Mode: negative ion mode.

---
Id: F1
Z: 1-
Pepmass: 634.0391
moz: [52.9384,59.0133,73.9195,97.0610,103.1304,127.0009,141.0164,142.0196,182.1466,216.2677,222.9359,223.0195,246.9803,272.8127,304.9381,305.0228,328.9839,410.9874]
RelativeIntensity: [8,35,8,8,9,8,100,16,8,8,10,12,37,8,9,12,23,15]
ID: No annotation. Eluted at 453 s. Energy setting: 35.

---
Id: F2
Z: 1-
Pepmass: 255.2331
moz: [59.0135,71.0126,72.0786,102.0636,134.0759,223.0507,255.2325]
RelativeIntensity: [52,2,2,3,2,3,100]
assignment: ["C2H3O2-",null,null,null,null,null,"C16H31O2- (precursor)"]
ID: C16H31O2-; most likely C16H32O2 as [M-H]-. No structure assigned. Eluted at 456 s. Energy setting: 35.

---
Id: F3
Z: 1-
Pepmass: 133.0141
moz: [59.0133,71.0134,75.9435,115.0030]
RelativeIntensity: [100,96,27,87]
assignment: ["C2H3O2-","C3H3O2-",null,"C4H3O4-"]
ID: Ion formula C4H5O5-; adduct and structure open. Eluted at 466 s. Energy setting: 35.

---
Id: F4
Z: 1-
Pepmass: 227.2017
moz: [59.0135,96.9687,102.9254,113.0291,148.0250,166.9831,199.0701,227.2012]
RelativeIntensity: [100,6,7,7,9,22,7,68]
assignment: ["C2H3O2-",null,null,null,null,null,null,"C14H27O2- (precursor)"]
ID: C14H27O2-; most likely C14H28O2 as [M-H]-. No structure assigned. Class: Fatty Acyls. Eluted at 467 s. Energy setting: 35.
Possible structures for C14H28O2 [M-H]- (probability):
Dodecyl acetate, CCCCCCCCCCCCOC(C)=O: 0.11
Myristic acid, CCCCCCCCCCCCCC(=O)O: 0.10
something else: 0.79

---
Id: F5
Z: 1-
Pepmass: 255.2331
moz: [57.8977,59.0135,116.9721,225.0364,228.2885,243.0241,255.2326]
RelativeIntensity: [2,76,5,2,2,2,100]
assignment: [null,"C2H3O2-",null,null,null,null,"C16H31O2- (precursor)"]
ID: C16H31O2-; most likely C16H32O2 as [M-H]-. No structure assigned. Eluted at 470 s. Energy setting: 35.

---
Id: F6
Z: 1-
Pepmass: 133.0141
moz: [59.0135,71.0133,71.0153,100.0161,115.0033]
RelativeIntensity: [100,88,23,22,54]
assignment: ["C2H3O2-","C3H3O2-",null,null,"C4H3O4-"]
ID: Ion formula C4H5O5-; adduct and structure open. Eluted at 471 s. Energy setting: 35.

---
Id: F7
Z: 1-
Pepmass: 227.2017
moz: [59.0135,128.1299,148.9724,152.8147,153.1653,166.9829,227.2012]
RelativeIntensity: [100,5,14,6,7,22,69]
assignment: ["C2H3O2-",null,null,null,"C11H21-",null,"C14H27O2- (precursor)"]
ID: C14H27O2-; most likely C14H28O2 as [M-H]-. No structure assigned. Class: Fatty Acyls. Eluted at 472 s. Energy setting: 35.
Possible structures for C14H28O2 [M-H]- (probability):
Dodecyl acetate, CCCCCCCCCCCCOC(C)=O: 0.11
Myristic acid, CCCCCCCCCCCCCC(=O)O: 0.10
something else: 0.79

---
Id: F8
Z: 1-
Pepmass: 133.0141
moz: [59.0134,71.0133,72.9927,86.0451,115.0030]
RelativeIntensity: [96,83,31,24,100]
assignment: ["C2H3O2-","C3H3O2-","C2HO3-",null,"C4H3O4-"]
ID: Ion formula C4H5O5-; adduct and structure open. Eluted at 476 s. Energy setting: 35.

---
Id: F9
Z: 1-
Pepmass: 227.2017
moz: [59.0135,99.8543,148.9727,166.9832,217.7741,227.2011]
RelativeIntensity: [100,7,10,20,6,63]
assignment: ["C2H3O2-",null,null,null,null,"C14H27O2- (precursor)"]
ID: C14H27O2-; most likely C14H28O2 as [M-H]-. No structure assigned. Class: Fatty Acyls. Eluted at 477 s. Energy setting: 35.
Possible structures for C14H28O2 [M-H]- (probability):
Dodecyl acetate, CCCCCCCCCCCCOC(C)=O: 0.11
Myristic acid, CCCCCCCCCCCCCC(=O)O: 0.10
something else: 0.79

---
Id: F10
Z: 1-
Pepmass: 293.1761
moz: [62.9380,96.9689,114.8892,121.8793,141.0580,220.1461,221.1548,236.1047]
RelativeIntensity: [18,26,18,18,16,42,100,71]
assignment: [null,null,null,null,null,"C14H20O2-•","C14H21O2-","C13H16O4-•"]
ID: Ion formula C17H25O4-; adduct and structure open. Eluted at 480 s. Energy setting: 35.

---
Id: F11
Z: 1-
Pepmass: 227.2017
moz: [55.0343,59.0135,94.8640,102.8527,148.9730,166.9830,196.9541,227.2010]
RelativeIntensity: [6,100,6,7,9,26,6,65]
assignment: [null,"C2H3O2-",null,null,null,null,null,"C14H27O2- (precursor)"]
ID: C14H27O2-; most likely C14H28O2 as [M-H]-. No structure assigned. Class: Fatty Acyls. Eluted at 483 s. Energy setting: 35.
Possible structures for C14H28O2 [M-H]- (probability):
Dodecyl acetate, CCCCCCCCCCCCOC(C)=O: 0.11
Myristic acid, CCCCCCCCCCCCCC(=O)O: 0.10
something else: 0.79

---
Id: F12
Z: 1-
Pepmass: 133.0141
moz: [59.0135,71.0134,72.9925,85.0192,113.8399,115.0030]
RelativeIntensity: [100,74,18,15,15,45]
assignment: ["C2H3O2-","C3H3O2-","C2HO3-",null,null,"C4H3O4-"]
ID: Ion formula C4H5O5-; adduct and structure open. Eluted at 487 s. Energy setting: 35.

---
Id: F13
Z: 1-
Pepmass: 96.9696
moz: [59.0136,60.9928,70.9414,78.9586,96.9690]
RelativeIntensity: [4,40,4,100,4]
assignment: [null,null,null,"O3P-","H2O4P- (precursor)"]
ID: Ion formula H2O4P-; adduct and structure open. Possibly formed in the source. Eluted at 489 s. Energy setting: 35.

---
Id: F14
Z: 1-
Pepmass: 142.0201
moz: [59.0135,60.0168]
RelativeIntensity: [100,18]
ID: Unknown. Eluted at 490 s. Energy setting: 35.

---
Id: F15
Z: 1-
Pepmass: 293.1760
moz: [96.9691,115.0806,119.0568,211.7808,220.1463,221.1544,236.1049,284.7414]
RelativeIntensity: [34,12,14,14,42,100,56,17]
assignment: [null,null,null,null,"C14H20O2-•","C14H21O2-","C13H16O4-•",null]
ID: Ion formula C17H25O4-; adduct and structure open. Eluted at 491 s. Energy setting: 35.

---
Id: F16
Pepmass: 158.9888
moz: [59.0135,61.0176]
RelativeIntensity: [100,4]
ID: Unknown. Eluted at 491 s. Energy setting: 35.

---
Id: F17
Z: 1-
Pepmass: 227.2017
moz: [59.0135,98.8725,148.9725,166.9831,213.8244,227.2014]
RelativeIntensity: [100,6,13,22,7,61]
assignment: ["C2H3O2-",null,null,null,null,"C14H27O2- (precursor)"]
ID: C14H27O2-; most likely C14H28O2 as [M-H]-. No structure assigned. Class: Fatty Acyls. Eluted at 491 s. Energy setting: 35.
Possible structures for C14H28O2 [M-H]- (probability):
Dodecyl acetate, CCCCCCCCCCCCOC(C)=O: 0.11
Myristic acid, CCCCCCCCCCCCCC(=O)O: 0.10
something else: 0.79

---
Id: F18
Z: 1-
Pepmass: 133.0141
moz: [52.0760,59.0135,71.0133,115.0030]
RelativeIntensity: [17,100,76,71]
assignment: [null,"C2H3O2-","C3H3O2-","C4H3O4-"]
ID: Ion formula C4H5O5-; adduct and structure open. Eluted at 492 s. Energy setting: 35.

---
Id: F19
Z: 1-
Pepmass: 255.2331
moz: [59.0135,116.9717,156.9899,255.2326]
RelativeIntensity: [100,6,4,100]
assignment: ["C2H3O2-",null,null,"C16H31O2- (precursor)"]
ID: C16H31O2-; most likely C16H32O2 as [M-H]-. No structure assigned. Class: Fatty Acyls. Eluted at 496 s. Energy setting: 35.
Possible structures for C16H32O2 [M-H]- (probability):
Palmitic acid, CCCCCCCCCCCCCCCC(=O)O: 0.30
Tetradecyl acetate, CCCCCCCCCCCCCCOC(C)=O: 0.07
something else: 0.63

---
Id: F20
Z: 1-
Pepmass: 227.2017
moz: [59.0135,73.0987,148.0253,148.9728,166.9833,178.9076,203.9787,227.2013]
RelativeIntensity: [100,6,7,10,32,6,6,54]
assignment: ["C2H3O2-",null,null,null,null,null,null,"C14H27O2- (precursor)"]
ID: C14H27O2-; most likely C14H28O2 as [M-H]-. No structure assigned. Class: Fatty Acyls. Eluted at 497 s. Energy setting: 35.
Possible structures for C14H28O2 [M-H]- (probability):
Dodecyl acetate, CCCCCCCCCCCCOC(C)=O: 0.11
Myristic acid, CCCCCCCCCCCCCC(=O)O: 0.10
something else: 0.79

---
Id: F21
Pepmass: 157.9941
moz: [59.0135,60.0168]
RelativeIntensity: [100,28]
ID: Not annotated. Eluted at 497 s. Energy setting: 35.

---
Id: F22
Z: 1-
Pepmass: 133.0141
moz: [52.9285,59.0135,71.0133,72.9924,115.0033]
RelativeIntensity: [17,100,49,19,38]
assignment: [null,"C2H3O2-","C3H3O2-","C2HO3-","C4H3O4-"]
ID: Ion formula C4H5O5-; adduct and structure open. Eluted at 497 s. Energy setting: 35.

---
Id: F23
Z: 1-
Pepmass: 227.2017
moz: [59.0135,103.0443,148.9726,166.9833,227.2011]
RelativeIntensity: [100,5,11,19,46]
assignment: ["C2H3O2-",null,null,null,"C14H27O2- (precursor)"]
ID: C14H27O2-; most likely C14H28O2 as [M-H]-. No structure assigned. Class: Fatty Acyls. Eluted at 502 s. Energy setting: 35.
Possible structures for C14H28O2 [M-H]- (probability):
Dodecyl acetate, CCCCCCCCCCCCOC(C)=O: 0.11
Myristic acid, CCCCCCCCCCCCCC(=O)O: 0.10
something else: 0.79

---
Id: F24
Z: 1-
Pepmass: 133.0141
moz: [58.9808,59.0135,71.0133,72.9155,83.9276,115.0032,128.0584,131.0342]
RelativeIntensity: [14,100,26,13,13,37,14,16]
assignment: [null,"C2H3O2-","C3H3O2-",null,null,"C4H3O4-",null,null]
ID: Ion formula C4H5O5-; adduct and structure open. Eluted at 503 s. Energy setting: 35.

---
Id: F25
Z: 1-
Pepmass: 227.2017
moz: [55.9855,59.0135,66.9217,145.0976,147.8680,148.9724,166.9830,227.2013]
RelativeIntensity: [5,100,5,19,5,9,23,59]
assignment: [null,"C2H3O2-",null,null,null,null,null,"C14H27O2- (precursor)"]
ID: C14H27O2-; most likely C14H28O2 as [M-H]-. No structure assigned. Class: Fatty Acyls. Eluted at 507 s. Energy setting: 35.
Possible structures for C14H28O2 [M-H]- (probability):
Dodecyl acetate, CCCCCCCCCCCCOC(C)=O: 0.11
Myristic acid, CCCCCCCCCCCCCC(=O)O: 0.10
something else: 0.79

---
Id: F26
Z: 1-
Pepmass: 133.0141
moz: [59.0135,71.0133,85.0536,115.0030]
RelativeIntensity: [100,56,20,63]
assignment: ["C2H3O2-","C3H3O2-",null,"C4H3O4-"]
ID: Ion formula C4H5O5-; adduct and structure open. Eluted at 513 s. Energy setting: 35.

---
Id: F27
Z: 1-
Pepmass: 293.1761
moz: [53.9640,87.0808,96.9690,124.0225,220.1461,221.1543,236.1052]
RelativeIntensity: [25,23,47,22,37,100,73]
assignment: [null,"C5H11O-",null,null,"C14H20O2-•","C14H21O2-","C13H16O4-•"]
ID: Ion formula C17H25O4-; adduct and structure open. Eluted at 517 s. Energy setting: 35.

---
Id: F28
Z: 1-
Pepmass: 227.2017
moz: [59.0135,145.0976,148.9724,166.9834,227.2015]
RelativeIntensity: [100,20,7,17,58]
assignment: ["C2H3O2-",null,null,null,"C14H27O2- (precursor)"]
ID: C14H27O2-; most likely C14H28O2 as [M-H]-. No structure assigned. Class: Fatty Acyls. Eluted at 518 s. Energy setting: 35.
Possible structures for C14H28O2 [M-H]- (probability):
Dodecyl acetate, CCCCCCCCCCCCOC(C)=O: 0.11
Myristic acid, CCCCCCCCCCCCCC(=O)O: 0.10
something else: 0.79

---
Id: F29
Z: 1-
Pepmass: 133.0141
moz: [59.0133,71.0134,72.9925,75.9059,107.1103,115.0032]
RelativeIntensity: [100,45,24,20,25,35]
assignment: ["C2H3O2-","C3H3O2-","C2HO3-",null,null,"C4H3O4-"]
ID: Ion formula C4H5O5-; adduct and structure open. Eluted at 518 s. Energy setting: 35.

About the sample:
Organism: Vibrio cholerae
Acquired on: Thermo Fusion Orbitrap
This injection: method: hilic neg; strain: N16961 background; material: bacterial cells; factor: mutanat; sample source: Bacterial origin
Dataset: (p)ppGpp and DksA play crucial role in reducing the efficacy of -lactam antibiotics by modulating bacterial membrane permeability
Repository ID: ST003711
